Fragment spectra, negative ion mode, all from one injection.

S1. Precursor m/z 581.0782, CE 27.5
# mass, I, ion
315.0146, 100, 
537.0888, 42, C23H21O15- (CO2 lost)
287.0197, 31, 
178.9980, 29, 
332.0167, 23, C15H8O9-•
271.0238, 19, 
151.0025, 17, 
155.1067, 14, 
333.0238, 13, C15H9O9-
139.0027, 11, 
154.9979, 9, 
59.0125, 9, 
177.9898, 9, 
243.0294, 9, C13H7O5-
316.0181, 8, 
109.0283, 8, 
288.0286, 8, 
111.0076, 7, 
187.0393, 7, C11H7O3-
199.0961, 7, 
538.0947, 7, 
123.0075, 7, 
153.0180, 7, 
181.9855, 7, 
215.0353, 6, C12H7O4-
231.0299, 6, C12H7O5-
165.9900, 6, 
261.0388, 6, 
ID: C24H21O17-; most likely C24H22O17 as [M-H]-. No structure assigned. Estimated probability 0.98.

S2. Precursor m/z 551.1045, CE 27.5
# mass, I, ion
125.0234, 100, C6H5O3-
303.0505, 72, C15H11O7-
285.0405, 48, C15H9O6-
193.0499, 39, C10H9O4-
151.0028, 27, 
389.1224, 24, C20H21O8-
150.0311, 24, 
149.0235, 23, C8H5O3-
134.0364, 22, C8H6O2-•
153.0180, 22, 
165.0549, 22, C9H9O3-
178.9979, 21, 
177.0179, 21, 
275.0560, 20, C14H11O6-
59.0125, 19, 
71.0124, 18, 
175.0395, 16, C10H7O3-
173.0446, 13, C7H9O5-
178.0261, 13, C9H6O4-•
195.0652, 12, C10H11O4-
89.0228, 12, 
181.0140, 12, C8H5O5-
85.0285, 11, C4H5O2-
109.0284, 11, 
137.0235, 11, C7H5O3-
93.0333, 10, 
57.0332, 10, 
191.0553, 10, C7H11O6-
ID: C24H23O15-; most likely C24H24O15 as [M-H]-. No structure assigned. Estimated probability 0.99.

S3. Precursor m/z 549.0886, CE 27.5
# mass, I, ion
300.0275, 100, C15H8O7-•
505.0987, 61, C23H21O13- (CO2 lost)
301.0347, 50, C15H9O7-
271.0247, 38, 
255.0296, 20, 
506.1018, 11, 
151.0031, 9, 
243.0294, 8, C13H7O5-
178.9977, 7, 
272.0296, 5, 
463.0876, 3, 
302.0381, 3, 
254.0218, 3, 
163.0026, 2, 
256.0338, 2, 
ID: C24H21O15-; most likely C24H22O15 as [M-H]-. No structure assigned. Likely class: Flavonoids. Estimated probability 0.99.
Candidates for C24H22O15 [M-H]-, with the chance of each: Quercetin 3-O-malonylglucoside, O=C(O)CC(=O)OCC1OC(Oc2c(-c3ccc(O)c(O)c3)oc3cc(O)cc(O)c3c2=O)C(O)C(O)C1O, p=0.30; O=C(O)CC(=O)OC1C(Oc2c(-c3ccc(O)c(O)c3)oc3cc(O)cc(O)c3c2=O)OC(CO)C(O)C1O, p=0.08; O=C(O)CC(=O)OC1C(O)C(CO)OC(Oc2c(-c3ccc(O)c(O)c3)oc3cc(O)cc(O)c3c2=O)C1O, p=0.06; none of these, p=0.56

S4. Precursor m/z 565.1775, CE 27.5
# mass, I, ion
155.1069, 100, C9H15O2-
199.0969, 71, C10H15O4-
317.1241, 20, C14H21O8-
521.1865, 10, C22H33O14- (CO2 lost)
137.0963, 10, C9H13O-
59.0125, 7, 
156.1102, 6, 
71.0126, 4, 
73.0282, 4, 
200.1003, 4, 
521.0945, 3, 
241.1086, 3, 
403.1607, 3, 
316.0219, 2, 
87.0440, 2, 
101.0234, 2, 
89.0232, 2, 
318.1277, 2, 
522.1906, 2, 
ID: C23H33O16-; most likely C23H34O16 as [M-H]-. No structure assigned. Estimated probability 0.95.

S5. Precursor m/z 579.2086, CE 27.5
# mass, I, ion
240.0790, 100, C15H12O3-•
255.1025, 98, C16H15O3-
225.0553, 95, C14H9O3-
59.0125, 82, 
71.0125, 62, 
101.0232, 53, 
323.0982, 52, C12H19O10-
161.0446, 46, C6H9O5-
113.0233, 41, 
89.0232, 41, 
85.0282, 33, 
61.9870, 30, 
197.0600, 25, C13H9O2-
143.0341, 19, C6H7O4-
99.0076, 18, 
119.0338, 18, 
73.0282, 11, 
179.0550, 10, C6H11O6-
519.3153, 9, 
256.1059, 9, 
241.0822, 8, 
83.0124, 8, 
226.0587, 7, 
357.2627, 7, 
87.0075, 6, 
221.0663, 6, C8H13O7-
95.0125, 5, 
125.0233, 5, 
ID: Composition C28H35O13-; not identified further. Estimated probability 0.91.

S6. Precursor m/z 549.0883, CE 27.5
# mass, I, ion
300.0274, 100, C15H8O7-•
301.0349, 98, C15H9O7-
505.0985, 94, C23H21O13- (CO2 lost)
271.0247, 41, 
255.0296, 31, 
59.0126, 25, 
165.9897, 22, 
139.0028, 14, 
151.0032, 14, 
85.0284, 14, 
506.1019, 13, 
71.0125, 12, 
272.0303, 11, 
109.9996, 10, 
345.1337, 10, 
283.0251, 9, 
302.0382, 9, 
166.9975, 8, 
243.0291, 8, C13H7O5-
89.0232, 8, 
178.9979, 8, 
285.0404, 7, C15H9O6-
111.0077, 6, C5H3O3-
136.9869, 6, 
257.0453, 6, C14H9O5-
123.0077, 5, 
387.2393, 5, 
109.0282, 5, 
ID: C24H21O15-; most likely C24H22O15 as [M-H]-. No structure assigned. Likely class: Flavonoids. Estimated probability 0.95.
Candidates for C24H22O15 [M-H]-, with the chance of each: Quercetin 3-O-malonylglucoside, O=C(O)CC(=O)OCC1OC(Oc2c(-c3ccc(O)c(O)c3)oc3cc(O)cc(O)c3c2=O)C(O)C(O)C1O, p=0.30; O=C(O)CC(=O)OC1C(Oc2c(-c3ccc(O)c(O)c3)oc3cc(O)cc(O)c3c2=O)OC(CO)C(O)C1O, p=0.08; O=C(O)CC(=O)OC1C(O)C(CO)OC(Oc2c(-c3ccc(O)c(O)c3)oc3cc(O)cc(O)c3c2=O)C1O, p=0.06; none of these, p=0.56

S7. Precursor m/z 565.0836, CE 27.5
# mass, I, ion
316.0222, 100, C15H8O8-•
521.0940, 98, C23H21O14- (CO2 lost)
271.0250, 67, 
155.1069, 48, 
317.0294, 47, C15H9O8-
287.0202, 46, 
199.0970, 35, 
139.0028, 28, 
299.0194, 25, 
165.9898, 20, 
59.0126, 20, 
109.9998, 18, 
178.9976, 17, 
522.0971, 16, 
151.0031, 12, 
317.1249, 11, 
227.0349, 10, C13H7O4-
71.0125, 10, 
111.0078, 9, C5H3O3-
243.0295, 9, C13H7O5-
288.0246, 8, 
166.9978, 8, 
89.0230, 7, 
270.0177, 7, 
272.0301, 7, 
101.0231, 7, 
259.0245, 7, C13H7O6-
521.1805, 7, 
ID: C24H21O16-; most likely C24H22O16 as [M-H]-. No structure assigned. Likely class: Flavonoids. Estimated probability 0.97.
Candidates for C24H22O16 [M-H]-, with the chance of each: O=C(O)CC(=O)OCC1OC(Oc2c(-c3ccc(O)c(O)c3)oc3c(O)c(O)cc(O)c3c2=O)C(O)C(O)C1O (in silico), p=0.05; O=C(O)CC(=O)OCC1OC(Oc2c(-c3ccc(O)c(O)c3)oc3cc(O)c(O)c(O)c3c2=O)C(O)C(O)C1O (in silico), p=0.05; none of these, p=0.90

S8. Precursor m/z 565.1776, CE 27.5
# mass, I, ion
155.1069, 100, C9H15O2-
199.0970, 73, C10H15O4-
317.1246, 21, C14H21O8-
521.1889, 12, C22H33O14- (CO2 lost)
137.0963, 9, C9H13O-
59.0125, 8, 
200.1001, 6, 
521.0959, 6, 
156.1100, 5, 
71.0126, 5, 
73.0283, 5, 
316.0231, 4, 
505.2586, 4, 
101.0232, 3, 
85.0281, 3, 
271.0241, 3, 
89.0232, 3, 
317.1608, 3, 
403.1624, 3, 
241.1081, 2, 
317.0292, 2, 
113.0233, 2, 
299.0193, 2, 
318.1290, 2, 
522.1911, 2, 
ID: C23H33O16-; most likely C23H34O16 as [M-H]-. No structure assigned. Estimated probability 0.95.

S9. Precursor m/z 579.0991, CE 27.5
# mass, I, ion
331.0459, 100, C16H11O8-
155.1069, 82, C9H15O2-
199.0969, 77, C10H15O4-
535.1094, 55, C24H23O14- (CO2 lost)
59.0125, 36, 
151.0028, 25, 
164.0109, 25, 
125.0234, 23, C6H5O3-
316.0221, 23, C15H8O8-•
163.0029, 20, 
178.9979, 17, 
519.3159, 16, 
71.0126, 13, 
137.0959, 12, 
315.0164, 11, 
332.0485, 10, 
331.1375, 9, 
535.2024, 9, 
107.0125, 9, 
536.1128, 8, 
101.0233, 8, 
89.0230, 7, 
73.0282, 7, 
493.0984, 7, C22H21O13- (C3H2O3 lost)
83.0125, 6, 
298.0114, 6, 
403.1604, 6, 
537.3316, 6, 
ID: C25H23O16-; most likely C25H24O16 as [M-H]-. No structure assigned. Estimated probability 0.99.

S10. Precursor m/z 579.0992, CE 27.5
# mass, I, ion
331.0458, 100, C16H11O8-
535.1097, 91, C24H23O14- (CO2 lost)
316.0222, 65, C15H8O8-•
287.0201, 57, 
59.0125, 45, 
519.3177, 34, 
315.0146, 26, 
330.0381, 24, C16H10O8-•
71.0126, 20, 
271.0245, 19, 
165.9900, 18, 
537.3279, 17, 
536.1127, 15, 
101.0232, 15, 
139.0027, 13, 
109.9999, 11, 
89.0231, 10, 
332.0493, 9, 
85.0283, 9, 
259.0245, 8, C13H7O6-
113.0231, 8, 
178.9982, 8, 
243.0293, 8, C13H7O5-
288.0243, 7, 
73.0282, 7, 
375.2742, 7, 
137.9952, 6, 
111.0079, 6, C5H3O3-
ID: C25H23O16-; most likely C25H24O16 as [M-H]-. No structure assigned. Estimated probability 0.99.

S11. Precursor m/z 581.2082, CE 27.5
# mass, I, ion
155.1069, 100, C9H15O2-
449.1664, 98, C19H29O12-
581.2132, 34, C24H37O16- precursor
199.0969, 20, C10H15O4-
71.0126, 15, 
85.0283, 15, 
249.0608, 14, C9H13O8-
75.0075, 13, 
59.0126, 13, 
99.0076, 12, 
113.0233, 12, 
151.0028, 11, 
273.1342, 10, C13H21O6-
450.1693, 10, 
137.0962, 9, C9H13O-
272.0331, 9, 
87.0075, 7, 
156.1102, 6, 
389.1609, 6, C21H25O7-
72.9918, 5, 
287.0563, 5, C15H11O6-
135.0439, 5, 
73.0282, 5, 
95.0129, 4, C5H3O2-
115.0026, 4, C4H3O4-
89.0235, 4, C3H5O3-
175.0248, 4, 
273.0405, 4, 
ID: C24H37O16-; most likely C24H38O16 as [M-H]-. No structure assigned. Estimated probability 0.98.

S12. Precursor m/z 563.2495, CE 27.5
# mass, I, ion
359.1862, 100, C21H27O5-
59.0125, 64, 
344.1626, 50, C20H24O5-•
503.3231, 28, 
151.0391, 24, C8H7O3-
71.0125, 23, 
137.0235, 16, C7H5O3-
329.1394, 15, C19H21O5-
113.0233, 14, 
360.1898, 13, 
89.0232, 13, 
101.0232, 13, 
521.3334, 13, 
85.0282, 9, 
255.1022, 8, C16H15O3-
345.1665, 8, 
161.0448, 7, C6H9O5-
73.0282, 6, 
165.0547, 5, C9H9O3-
119.0341, 5, C4H7O4-
504.3250, 4, 
225.0553, 4, C14H9O3-
240.0792, 4, 
150.0312, 4, 
209.0815, 4, 
341.2702, 3, 
57.0333, 3, 
83.0126, 3, 
ID: Composition C29H39O11-; not identified further. Estimated probability 0.96.

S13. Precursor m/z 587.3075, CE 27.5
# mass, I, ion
291.1966, 100, C18H27O3-
253.0925, 16, C9H17O8-
165.1276, 16, C11H17O-
59.0126, 14, 
292.2003, 12, 
247.2064, 7, C17H27O-
171.1015, 7, 
197.1179, 5, C11H17O3-
71.0125, 5, 
273.1863, 5, C18H25O2-
89.0230, 4, 
101.0232, 4, 
61.9870, 3, 
125.0231, 2, 
69.0334, 2, 
ID: Composition C29H47O12-; not identified further. Likely class: Fatty Acyls. Estimated probability 0.95.
Candidates for C27H44O10 [M+CH3COO]-, with the chance of each: CCC=CCC1C(=O)C=CC1CCCCCCCC(=O)OCC(O)COC1OC(CO)C(O)C(O)C1O, p=0.14; none of these, p=0.86

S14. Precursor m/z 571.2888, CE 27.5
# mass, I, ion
571.2885, 100, C25H48O12P- precursor
255.2327, 79, C16H31O2-
78.9577, 65, 
152.9949, 64, C3H6O5P-
241.0115, 35, C6H10O8P-
96.9684, 15, 
315.0481, 11, C9H16O10P-
256.2360, 7, 
391.2250, 5, C19H36O6P-
223.0013, 2, 
ID: lysophosphatidylinositol; LPI 16:0; C25H49O12P; [M-H]-. The spectrum gives chain length, not branching or attachment site.

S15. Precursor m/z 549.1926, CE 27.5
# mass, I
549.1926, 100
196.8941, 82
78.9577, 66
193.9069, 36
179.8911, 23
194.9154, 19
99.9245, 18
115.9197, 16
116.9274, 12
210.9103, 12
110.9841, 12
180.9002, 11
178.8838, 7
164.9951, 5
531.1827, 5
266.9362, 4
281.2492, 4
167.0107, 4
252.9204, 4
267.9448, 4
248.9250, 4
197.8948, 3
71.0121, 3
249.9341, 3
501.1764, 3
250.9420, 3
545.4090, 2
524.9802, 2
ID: Unassigned.

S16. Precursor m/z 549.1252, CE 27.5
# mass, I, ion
345.0613, 100, C17H13O8-
330.0378, 69, C16H10O8-•
287.0198, 56, 
315.0147, 54, 
329.0302, 43, C16H9O8-
549.1232, 36, C25H25O14- precursor
59.0125, 24, 
300.0273, 22, C15H8O7-•
71.0125, 17, 
314.0068, 17, 
301.0351, 17, C15H9O7-
286.0120, 16, 
271.0249, 15, 
505.0987, 14, C23H21O13- (C2H4O lost)
258.0171, 13, 
344.0536, 11, C17H12O8-•
101.0233, 11, 
346.0644, 10, 
387.2382, 10, 
89.0231, 9, 
243.0292, 9, C13H7O5-
85.0282, 8, 
259.0246, 7, C13H7O6-
331.0418, 7, 
113.0234, 6, C5H5O3-
149.0235, 6, C8H5O3-
255.0300, 6, 
534.1004, 6, 
ID: C25H25O14-; most likely C25H26O14 as [M-H]-. No structure assigned. Estimated probability 0.99.

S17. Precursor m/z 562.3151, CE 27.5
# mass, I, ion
365.2695, 100, C22H37O4-
562.3149, 23, C27H49NO9P- precursor
199.1334, 18, C11H19O3-
366.2732, 12, 
78.9578, 8, 
347.2589, 6, C22H35O3-
279.1964, 6, C17H27O3-
214.0478, 5, C5H13NO6P-
140.0108, 4, 
ID: C27H49NO9P-; most likely C27H50NO9P as [M-H]-. No structure assigned. Estimated probability 0.97.

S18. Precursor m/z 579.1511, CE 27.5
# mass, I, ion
289.0718, 100, C15H13O6-
125.0233, 25, 
245.0817, 21, C14H13O4-
109.0284, 19, 
203.0709, 14, C12H11O3-
123.0441, 13, C7H7O2-
137.0235, 12, C7H5O3-
151.0393, 10, C8H7O3-
290.0752, 10, 
205.0501, 9, C11H9O4-
179.0345, 6, C9H7O4-
165.0185, 5, C8H5O4-
97.0283, 4, 
126.0270, 4, 
149.0233, 4, 
187.0389, 4, 
139.0390, 4, 
161.0597, 4, 
188.0474, 4, 
221.0817, 4, 
164.0103, 3, 
409.0836, 3, 
175.0393, 3, 
202.0628, 3, 
57.0332, 3, 
161.0238, 3, 
227.0704, 3, 
95.0491, 2, 
ID: Composition C30H27O12-; not identified further. Estimated probability 1.00.

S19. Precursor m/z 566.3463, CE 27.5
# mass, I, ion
267.2328, 100, C17H31O2-
492.3097, 27, C24H47NO7P- (C3H6O2 lost)
59.0125, 17, 
268.2365, 9, 
78.9577, 6, 
493.3137, 4, 
242.0802, 2, 
ID: Composition C27H53NO9P-; not identified further. Estimated probability 1.00.

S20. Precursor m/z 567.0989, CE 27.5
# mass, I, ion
523.1093, 100, C23H23O14- (CO2 lost)
259.0246, 76, C13H7O6-
290.0433, 62, C14H10O7-•
318.0378, 44, C15H10O8-•
303.0140, 32, 
59.0125, 32, 
151.0027, 28, 
152.0107, 27, C7H4O4-•
291.0504, 23, C14H11O7-
203.0342, 22, C11H7O4-
215.0345, 21, C12H7O4-
231.0289, 19, C12H7O5-
317.0283, 19, 
345.0243, 15, C16H9O9-
287.0193, 15, 
524.1139, 15, 
481.0985, 15, C21H21O13- (C3H2O3 lost)
289.0359, 14, C14H9O7-
319.0450, 13, C15H11O8-
567.1001, 12, C24H23O16- precursor
178.9977, 12, 
166.9978, 12, 
71.0125, 10, 
161.0231, 10, 
139.0024, 9, 
154.9977, 9, 
111.0074, 9, 
257.0091, 9, 
ID: C24H23O16-; most likely C24H24O16 as [M-H]-. No structure assigned. Estimated probability 0.99.
Candidates for C24H24O16 [M-H]-, with the chance of each: O=C(O)CC(=O)OCC1OC(OC2=Cc3c(cc(O)c(O)c3O)OC2c2cc(O)c(O)c(O)c2)C(O)C(O)C1O, p=0.39; O=C(O)CC(=O)OCC1OC(OC2=C(c3cc(O)c(O)c(O)c3)OC3C=C(O)C=C(O)C3C2=O)C(O)C(O)C1O (in silico), p=0.04; COC(=O)Cc1c2c3c(cc(O)c(OC4OC(COC(C)=O)C(O)C(O)C4O)c3oc1=O)C(=O)OC2C(=O)OC (in silico), p=0.03; none of these, p=0.54

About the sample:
Source given for the study: Dioscorea bulbifera
Instrument: Q Exactive
Title: Reference metabolome of Dioscorea bulbifera, several tissues, redundant spectra removed
